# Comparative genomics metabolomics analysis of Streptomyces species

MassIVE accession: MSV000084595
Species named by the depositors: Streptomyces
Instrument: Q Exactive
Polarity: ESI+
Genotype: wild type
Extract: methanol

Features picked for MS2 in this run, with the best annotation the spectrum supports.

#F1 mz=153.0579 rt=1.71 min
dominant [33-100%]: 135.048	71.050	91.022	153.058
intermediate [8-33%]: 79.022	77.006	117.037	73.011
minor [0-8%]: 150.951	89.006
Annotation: Likely formula C5H12O3S ([M+H]+, ion C5H13O3S+). Estimated probability 0.92.
Chance of each structure for C5H12O3S [M+H]+: 1-methylsulfinylbutane-2,3-diol, CC(O)C(O)CS(C)=O 0.15; other 0.85
Peak assignments: 153.058: precursor; 135.048: C5H11O2S+ (loss of H2O); 117.037: C5H9OS+ (loss of 2 H2O); 91.022: C3H7OS+ (loss of C2H6O2); 89.006: C3H5OS+ (loss of C2H8O2); 79.022: C2H7OS+ (loss of C3H6O2); 77.006: C2H5OS+ (loss of C3H8O2); 73.011: C3H5S+ (loss of C2H8O3); 71.050: C4H7O+ (loss of CH6O2S)

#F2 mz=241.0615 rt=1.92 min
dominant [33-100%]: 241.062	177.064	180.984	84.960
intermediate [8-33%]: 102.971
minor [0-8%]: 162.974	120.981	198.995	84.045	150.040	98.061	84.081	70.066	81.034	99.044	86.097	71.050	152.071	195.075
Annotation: Likely formula C8H14N2O3S ([M+Na]+, ion C8H14N2NaO3S+). Class: Carboxylic acids and derivatives. This ion alone may not settle the call. Estimated probability 0.92.
Peak assignments: 241.062: precursor; 177.064: C7H10N2NaO2+ (loss of CH4OS); 99.044: C5H7O2+; 98.061: C5H8NO+; 84.081: C5H10N+; 84.045: C4H6NO+; 81.034: C5H5O+; 70.066: C4H8N+

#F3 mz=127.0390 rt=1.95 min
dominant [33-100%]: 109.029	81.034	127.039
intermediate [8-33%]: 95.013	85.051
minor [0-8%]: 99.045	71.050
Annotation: Composition C6H7O3+; not identified further. Estimated probability 1.00.
Peak assignments: 127.039: precursor; 109.029: C6H5O2+ (loss of H2O); 99.045: C5H7O2+ (loss of CO); 95.013: C5H3O2+ (loss of CH4O); 81.034: C5H5O+ (loss of CH2O2)

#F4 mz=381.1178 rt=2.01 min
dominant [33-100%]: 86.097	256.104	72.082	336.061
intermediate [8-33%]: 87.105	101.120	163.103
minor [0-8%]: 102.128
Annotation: Ion C20H18FN4OS+; neutral C20H17FN4OS, RDBE 14; structure open.
Peak assignments: 336.061: C18H11FN3OS+ (loss of C2H7N); 256.104: C15H16N2S+•; 72.082: C4H10N+

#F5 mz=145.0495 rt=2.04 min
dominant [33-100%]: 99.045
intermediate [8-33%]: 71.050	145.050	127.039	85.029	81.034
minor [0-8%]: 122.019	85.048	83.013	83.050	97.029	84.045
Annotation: Composition C6H9O4+; not identified further. Estimated probability 1.00.
Peak assignments: 145.050: precursor; 127.039: C6H7O3+ (loss of H2O); 99.045: C5H7O2+ (loss of CH2O2); 85.029: C4H5O2+ (loss of C2H4O2); 81.034: C5H5O+ (loss of CH2O2 + H2O); 71.050: C4H7O+ (loss of C2H2O3)

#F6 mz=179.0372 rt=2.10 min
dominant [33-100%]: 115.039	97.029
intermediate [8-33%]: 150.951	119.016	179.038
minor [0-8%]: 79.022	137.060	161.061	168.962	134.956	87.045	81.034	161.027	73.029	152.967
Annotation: Likely formula C6H10O4S ([M+H]+, ion C6H11O4S+). Estimated probability 0.84.
Peak assignments: 179.038: precursor; 119.016: C4H7O2S+ (loss of C2H4O2); 115.039: C5H7O3+ (loss of CH4OS); 97.029: C5H5O2+ (loss of CH6O2S); 87.045: C4H7O2+ (loss of C2H4O2S); 81.034: C5H5O+ (loss of CH6O3S); 79.022: C2H7OS+

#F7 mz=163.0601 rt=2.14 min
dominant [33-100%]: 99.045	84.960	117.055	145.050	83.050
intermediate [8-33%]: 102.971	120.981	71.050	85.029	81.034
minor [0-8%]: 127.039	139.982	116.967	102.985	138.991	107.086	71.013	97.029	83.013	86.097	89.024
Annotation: Composition C6H11O5+; not identified further. Estimated probability 1.00.
Peak assignments: 145.050: C6H9O4+ (loss of H2O); 127.039: C6H7O3+ (loss of 2 H2O); 117.055: C5H9O3+ (loss of CH2O2); 99.045: C5H7O2+ (loss of CH2O2 + H2O); 85.029: C4H5O2+ (loss of C2H6O3); 83.050: C5H7O+ (loss of CH4O4); 81.034: C5H5O+ (loss of CH6O4); 71.050: C4H7O+ (loss of C2H4O4)

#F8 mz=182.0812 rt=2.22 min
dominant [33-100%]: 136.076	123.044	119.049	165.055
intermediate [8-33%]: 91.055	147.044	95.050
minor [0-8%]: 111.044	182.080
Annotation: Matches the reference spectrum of Tyrosine. Formula C9H11NO3, ion [M+H]+, structure NC(Cc1ccc(O)cc1)C(=O)O.
Peak assignments: 182.080: precursor; 165.055: C9H9O3+ (loss of NH3); 147.044: C9H7O2+ (loss of H2O + NH3); 136.076: C8H10NO+ (loss of CH2O2); 123.044: C7H7O2+ (loss of C2H5NO); 119.049: C8H7O+ (loss of CH5NO2); 95.050: C6H7O+ (loss of C3H5NO2); 91.055: C7H7+ (loss of C2H5NO3)
